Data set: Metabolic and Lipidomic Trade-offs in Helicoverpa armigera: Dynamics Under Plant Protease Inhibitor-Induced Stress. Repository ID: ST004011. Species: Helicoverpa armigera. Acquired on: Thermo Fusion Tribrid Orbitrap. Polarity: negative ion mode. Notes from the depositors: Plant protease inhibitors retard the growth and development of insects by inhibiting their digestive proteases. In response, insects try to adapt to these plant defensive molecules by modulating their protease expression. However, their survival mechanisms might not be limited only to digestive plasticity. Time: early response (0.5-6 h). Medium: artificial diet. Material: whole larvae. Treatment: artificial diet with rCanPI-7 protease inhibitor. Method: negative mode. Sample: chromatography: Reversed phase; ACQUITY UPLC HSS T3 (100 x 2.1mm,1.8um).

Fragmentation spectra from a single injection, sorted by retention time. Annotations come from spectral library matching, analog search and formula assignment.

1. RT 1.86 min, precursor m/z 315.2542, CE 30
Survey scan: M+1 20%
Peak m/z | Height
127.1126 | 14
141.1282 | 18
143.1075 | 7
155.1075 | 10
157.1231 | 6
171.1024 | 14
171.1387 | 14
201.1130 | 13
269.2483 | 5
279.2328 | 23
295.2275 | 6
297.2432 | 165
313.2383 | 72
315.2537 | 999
9,10-Dihydroxystearic acid, C18H36O4, [M-H]-, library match (level 2). SMILES CCCCCCCCC(O)C(O)CCCCCCCC(=O)O Lipid shorthand: FA 18:0;O2. Chain isomers are possible.
Peak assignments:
  127.1126 C8H15O-
  141.1282 C9H17O-
  155.1075 C9H15O2-
  171.1024 C9H15O3-
  171.1387 C10H19O2-
  201.1130 C10H17O4-
  279.2328 C18H31O2- loss of 2 H2O
  297.2432 C18H33O3- loss of H2O
  315.2537 C18H35O4- (precursor)

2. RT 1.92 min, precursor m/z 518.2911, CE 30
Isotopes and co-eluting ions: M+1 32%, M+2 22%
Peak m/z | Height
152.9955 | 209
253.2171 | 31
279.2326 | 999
C25H45NO8P-; most likely C25H46NO8P as [M-H]-. No structure assigned. Likely class: Glycerophospholipids.
Ranked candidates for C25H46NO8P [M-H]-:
  CCCCCC=CCC=CCCCCCCCC(=O)OCC(O)COP(=O)(O)OCCNC(C)=O, p=42%
  CCCCCC=CCC=CCCCCCCCC(=O)OC(CO)COP(=O)(O)OCCNC(C)=O (in silico), p=4%
  not listed, p=54%
Peak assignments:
  152.9955 C3H6O5P-
  279.2326 C18H31O2-

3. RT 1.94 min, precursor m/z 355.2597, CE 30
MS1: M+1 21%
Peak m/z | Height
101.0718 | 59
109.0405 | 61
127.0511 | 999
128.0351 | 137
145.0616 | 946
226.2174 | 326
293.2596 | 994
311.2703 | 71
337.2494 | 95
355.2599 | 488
The ion is C19H35N2O4-. Likely class: Carboxylic acids and derivatives.
Peak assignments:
  101.0718 C4H9N2O-
  109.0405 C5H5N2O-
  127.0511 C5H7N2O2-
  128.0351 C5H6NO3-
  145.0616 C5H9N2O3-
  226.2174 C14H28NO-
  293.2596 C18H33N2O- loss of CH2O3
  311.2703 C18H35N2O2- loss of CO2
  337.2494 C19H33N2O3- loss of H2O
  355.2599 C19H35N2O4- (precursor)

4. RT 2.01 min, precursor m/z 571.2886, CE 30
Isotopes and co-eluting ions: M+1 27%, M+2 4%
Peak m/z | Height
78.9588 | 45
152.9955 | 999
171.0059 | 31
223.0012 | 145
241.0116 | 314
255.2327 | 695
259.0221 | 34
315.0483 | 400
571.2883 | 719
LPI 16:0, C25H49O12P, [M-H]-; lysophosphatidylinositol by its class-specific fragments. The spectrum gives chain length, not branching or attachment site.
Peak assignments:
  78.9588 O3P-
  152.9955 C3H6O5P-
  223.0012 C6H8O7P-
  241.0116 C6H10O8P-
  255.2327 C16H31O2-
  315.0483 C9H16O10P-
  571.2883 C25H48O12P- (precursor)

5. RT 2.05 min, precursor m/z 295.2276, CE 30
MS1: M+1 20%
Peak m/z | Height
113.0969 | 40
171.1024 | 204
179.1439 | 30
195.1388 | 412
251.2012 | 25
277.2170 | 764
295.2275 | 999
The ion is C18H31O3-.
Peak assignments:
  113.0969 C7H13O-
  171.1024 C9H15O3-
  195.1388 C12H19O2-
  277.2170 C18H29O2- loss of H2O
  295.2275 C18H31O3- (precursor)

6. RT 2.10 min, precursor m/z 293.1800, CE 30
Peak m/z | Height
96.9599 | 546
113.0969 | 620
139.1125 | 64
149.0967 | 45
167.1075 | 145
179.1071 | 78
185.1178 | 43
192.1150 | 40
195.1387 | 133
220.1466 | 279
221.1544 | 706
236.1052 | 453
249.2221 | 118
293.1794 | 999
C14H30O4S, [M-H]-: Myristyl sulfate or an isomer (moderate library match). C(CCCCCCC)CCCCCCOS(=O)(=O)O Chain, branch and double-bond positions are not determined.
Peak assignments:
  96.9599 HO4S-
  221.1544 C14H21O2- loss of H8O2S
  293.1794 C14H29O4S- (precursor)

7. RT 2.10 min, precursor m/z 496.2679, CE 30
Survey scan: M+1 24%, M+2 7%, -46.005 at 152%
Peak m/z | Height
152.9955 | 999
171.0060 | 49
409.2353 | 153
The ion is C22H43NO9P-.
Peak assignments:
  152.9955 C3H6O5P-
  171.0060 C3H8O6P-
  409.2353 C19H38O7P- loss of C3H5NO2

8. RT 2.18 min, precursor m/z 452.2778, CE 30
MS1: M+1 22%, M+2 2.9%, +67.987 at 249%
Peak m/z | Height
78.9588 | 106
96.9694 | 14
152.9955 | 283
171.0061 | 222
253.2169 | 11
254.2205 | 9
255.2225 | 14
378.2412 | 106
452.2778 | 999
The ion is C21H43NO7P-.
Peak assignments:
  78.9588 O3P-
  96.9694 H2O4P-
  152.9955 C3H6O5P-
  171.0061 C3H8O6P-
  378.2412 C18H37NO5P- loss of C3H6O2
  452.2778 C21H43NO7P- (precursor)

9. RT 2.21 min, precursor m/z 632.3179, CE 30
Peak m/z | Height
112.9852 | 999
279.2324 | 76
The ion is C28H52NNaO11P-. Another ion of the same compound would help confirm this.
Peak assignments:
  112.9852 C2H2NaO4-
  279.2324 C18H31O2-

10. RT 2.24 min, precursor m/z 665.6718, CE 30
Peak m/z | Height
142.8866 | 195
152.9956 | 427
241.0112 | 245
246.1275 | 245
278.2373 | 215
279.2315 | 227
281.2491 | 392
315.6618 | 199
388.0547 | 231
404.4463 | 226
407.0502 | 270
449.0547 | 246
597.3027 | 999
No confident match or formula.

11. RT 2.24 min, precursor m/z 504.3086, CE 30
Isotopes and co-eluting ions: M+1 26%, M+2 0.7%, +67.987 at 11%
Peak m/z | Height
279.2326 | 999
C25H47NO7P-; most likely C25H48NO7P as [M-H]-. No structure assigned.
Ranked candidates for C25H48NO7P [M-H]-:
  CCCCCC=CCC=CCCCCCCCC(=O)OCC(O)COP(=O)(O)OCCN(C)C (in silico), p=13%
  CCCCCC=CCC=CCCCCCCCC(=O)OC(CO)COP(=O)(O)OCCN(C)C, p=13%
  not listed, p=74%
Peak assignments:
  279.2326 C18H31O2-

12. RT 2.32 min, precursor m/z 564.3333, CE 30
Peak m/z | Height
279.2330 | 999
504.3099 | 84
C27H51NO9P-; most likely C26H50NO7P as [M+HCOO]-. No structure assigned. Likely class: Glycerophospholipids.
Peak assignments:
  279.2330 C18H31O2-
  504.3099 C25H47NO7P- loss of C2H4O2

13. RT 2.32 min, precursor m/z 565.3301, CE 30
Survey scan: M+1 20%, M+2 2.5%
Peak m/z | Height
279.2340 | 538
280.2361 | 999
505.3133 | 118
Unknown.

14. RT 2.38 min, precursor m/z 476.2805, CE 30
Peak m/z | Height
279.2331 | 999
C23H43NO7P-; most likely C23H44NO7P as [M-H]-. No structure assigned.
Peak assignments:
  279.2331 C18H31O2-

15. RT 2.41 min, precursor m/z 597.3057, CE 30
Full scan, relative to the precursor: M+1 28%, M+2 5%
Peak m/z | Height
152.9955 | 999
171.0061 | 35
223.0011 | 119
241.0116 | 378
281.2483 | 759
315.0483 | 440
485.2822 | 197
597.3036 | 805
Lipid: LPI 18:1 (C27H51O12P, [M-H]-). The chain is known only by its carbons and double bonds.
Peak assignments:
  152.9955 C3H6O5P-
  223.0011 C6H8O7P-
  241.0116 C6H10O8P-
  281.2483 C18H33O2-
  315.0483 C9H16O10P-
  597.3036 C27H50O12P- (precursor)

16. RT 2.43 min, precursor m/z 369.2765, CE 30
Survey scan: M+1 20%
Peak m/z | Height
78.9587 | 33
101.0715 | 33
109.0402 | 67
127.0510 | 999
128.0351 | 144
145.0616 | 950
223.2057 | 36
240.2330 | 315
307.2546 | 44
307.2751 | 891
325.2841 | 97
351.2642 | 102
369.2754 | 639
C20H37N2O4-; most likely C20H38N2O4 as [M-H]-. No structure assigned.
Ranked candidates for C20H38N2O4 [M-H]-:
  5-amino-5-oxo-2-(pentadecanoylamino)pentanoic acid, CCCCCCCCCCCCCCC(=O)NC(CCC(N)=O)C(=O)O (in silico), p=17%
  not listed, p=83%
Peak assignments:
  109.0402 C5H5N2O-
  127.0510 C5H7N2O2-
  128.0351 C5H6NO3-
  145.0616 C5H9N2O3-
  240.2330 C15H30NO-
  307.2751 C19H35N2O- loss of CH2O3
  325.2841 C19H37N2O2- loss of CO2
  351.2642 C20H35N2O3- loss of H2O
  369.2754 C20H37N2O4- (precursor)

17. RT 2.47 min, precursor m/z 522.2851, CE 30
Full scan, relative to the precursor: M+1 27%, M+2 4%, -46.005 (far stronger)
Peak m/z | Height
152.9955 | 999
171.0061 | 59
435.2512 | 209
The ion is C24H45NO9P-. Likely class: Glycerophospholipids.
Peak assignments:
  152.9955 C3H6O5P-
  171.0061 C3H8O6P-
  435.2512 C21H40O7P- loss of C3H5NO2

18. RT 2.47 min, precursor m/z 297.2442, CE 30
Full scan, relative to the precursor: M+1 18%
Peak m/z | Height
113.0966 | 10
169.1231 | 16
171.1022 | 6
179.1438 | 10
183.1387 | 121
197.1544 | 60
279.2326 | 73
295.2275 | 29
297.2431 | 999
The ion is C18H33O3-.
Peak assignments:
  113.0966 C7H13O-
  169.1231 C10H17O2-
  171.1022 C9H15O3-
  179.1438 C12H19O-
  183.1387 C11H19O2-
  197.1544 C12H21O2-
  279.2326 C18H31O2- loss of H2O
  297.2431 C18H33O3- (precursor)

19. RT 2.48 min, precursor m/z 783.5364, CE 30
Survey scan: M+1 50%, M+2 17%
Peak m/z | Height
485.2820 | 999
No annotation.

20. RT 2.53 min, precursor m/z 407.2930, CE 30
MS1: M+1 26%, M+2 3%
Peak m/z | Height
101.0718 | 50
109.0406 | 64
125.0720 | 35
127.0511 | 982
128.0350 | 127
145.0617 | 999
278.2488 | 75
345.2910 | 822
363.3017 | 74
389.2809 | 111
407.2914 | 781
C23H39N2O4-; most likely C23H40N2O4 as [M-H]-. No structure assigned.
Peak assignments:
  101.0718 C4H9N2O-
  109.0406 C5H5N2O-
  127.0511 C5H7N2O2-
  128.0350 C5H6NO3-
  145.0617 C5H9N2O3-
  278.2488 C18H32NO-
  345.2910 C22H37N2O- loss of CH2O3
  363.3017 C22H39N2O2- loss of CO2
  389.2809 C23H37N2O3- loss of H2O
  407.2914 C23H39N2O4- (precursor)

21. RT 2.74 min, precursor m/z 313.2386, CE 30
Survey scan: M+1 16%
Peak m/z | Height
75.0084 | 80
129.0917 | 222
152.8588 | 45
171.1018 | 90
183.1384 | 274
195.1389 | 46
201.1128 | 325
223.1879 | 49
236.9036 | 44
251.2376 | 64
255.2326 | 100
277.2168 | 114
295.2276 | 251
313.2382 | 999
The ion is C18H33O4-.
Peak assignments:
  75.0084 C2H3O3-
  129.0917 C7H13O2-
  171.1018 C9H15O3-
  183.1384 C11H19O2-
  195.1389 C12H19O2-
  201.1128 C10H17O4-
  251.2376 C17H31O- loss of CH2O3
  255.2326 C16H31O2- loss of C2H2O2
  277.2168 C18H29O2- loss of 2 H2O
  295.2276 C18H31O3- loss of H2O
  313.2382 C18H33O4- (precursor)

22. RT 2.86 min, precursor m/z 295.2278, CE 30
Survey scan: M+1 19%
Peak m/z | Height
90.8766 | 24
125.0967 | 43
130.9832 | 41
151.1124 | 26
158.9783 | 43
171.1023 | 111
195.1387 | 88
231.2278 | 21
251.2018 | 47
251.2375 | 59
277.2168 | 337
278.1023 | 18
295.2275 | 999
The ion is C18H31O3-.
Peak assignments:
  125.0967 C8H13O-
  151.1124 C10H15O-
  171.1023 C9H15O3-
  195.1387 C12H19O2-
  251.2018 C16H27O2- loss of C2H4O
  251.2375 C17H31O- loss of CO2
  277.2168 C18H29O2- loss of H2O
  295.2275 C18H31O3- (precursor)

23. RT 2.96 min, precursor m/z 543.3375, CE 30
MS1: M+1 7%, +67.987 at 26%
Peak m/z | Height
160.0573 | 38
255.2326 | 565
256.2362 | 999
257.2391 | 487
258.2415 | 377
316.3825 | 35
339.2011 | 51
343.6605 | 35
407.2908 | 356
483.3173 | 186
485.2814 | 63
Unassigned.

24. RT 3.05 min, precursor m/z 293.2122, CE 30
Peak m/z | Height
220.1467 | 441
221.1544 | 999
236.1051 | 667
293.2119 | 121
C18H29O3-; most likely C18H30O3 as [M-H]-. No structure assigned.
Peak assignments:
  220.1467 C14H20O2-•
  221.1544 C14H21O2- loss of C4H8O
  293.2119 C18H29O3- (precursor)

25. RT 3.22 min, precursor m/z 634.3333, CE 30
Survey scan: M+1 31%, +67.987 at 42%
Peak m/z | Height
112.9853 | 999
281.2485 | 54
The ion is C28H54NNaO11P-. Another ion of the same compound would help confirm this.
Peak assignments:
  112.9853 C2H2NaO4-
  281.2485 C18H33O2-

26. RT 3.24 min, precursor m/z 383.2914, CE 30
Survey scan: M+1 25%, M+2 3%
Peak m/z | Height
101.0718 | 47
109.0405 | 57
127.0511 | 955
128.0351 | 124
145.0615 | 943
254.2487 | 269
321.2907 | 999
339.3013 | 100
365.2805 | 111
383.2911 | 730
The ion is C21H39N2O4-. Likely class: Carboxylic acids and derivatives.
Peak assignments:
  101.0718 C4H9N2O-
  109.0405 C5H5N2O-
  127.0511 C5H7N2O2-
  128.0351 C5H6NO3-
  145.0615 C5H9N2O3-
  254.2487 C16H32NO-
  321.2907 C20H37N2O- loss of CH2O3
  339.3013 C20H39N2O2- loss of CO2
  365.2805 C21H37N2O3- loss of H2O
  383.2911 C21H39N2O4- (precursor)

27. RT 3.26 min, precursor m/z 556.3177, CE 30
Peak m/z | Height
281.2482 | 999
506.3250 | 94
[M+Cl]- of LPC 18:1, C26H52NO7P.
Peak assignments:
  281.2482 C18H33O2-

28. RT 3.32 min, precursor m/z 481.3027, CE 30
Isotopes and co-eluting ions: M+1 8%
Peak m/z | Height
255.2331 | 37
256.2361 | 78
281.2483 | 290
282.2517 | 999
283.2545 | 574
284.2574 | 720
Unknown.

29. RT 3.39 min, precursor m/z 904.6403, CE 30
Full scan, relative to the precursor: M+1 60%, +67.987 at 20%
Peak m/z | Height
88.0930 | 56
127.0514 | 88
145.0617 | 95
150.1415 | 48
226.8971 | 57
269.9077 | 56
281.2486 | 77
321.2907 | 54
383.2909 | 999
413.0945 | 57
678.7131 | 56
Unknown.

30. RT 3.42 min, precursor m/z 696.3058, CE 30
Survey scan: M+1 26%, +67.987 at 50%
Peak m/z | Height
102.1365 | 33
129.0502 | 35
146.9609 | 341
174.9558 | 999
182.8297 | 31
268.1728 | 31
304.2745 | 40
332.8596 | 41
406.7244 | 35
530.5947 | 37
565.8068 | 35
No confident match or formula.
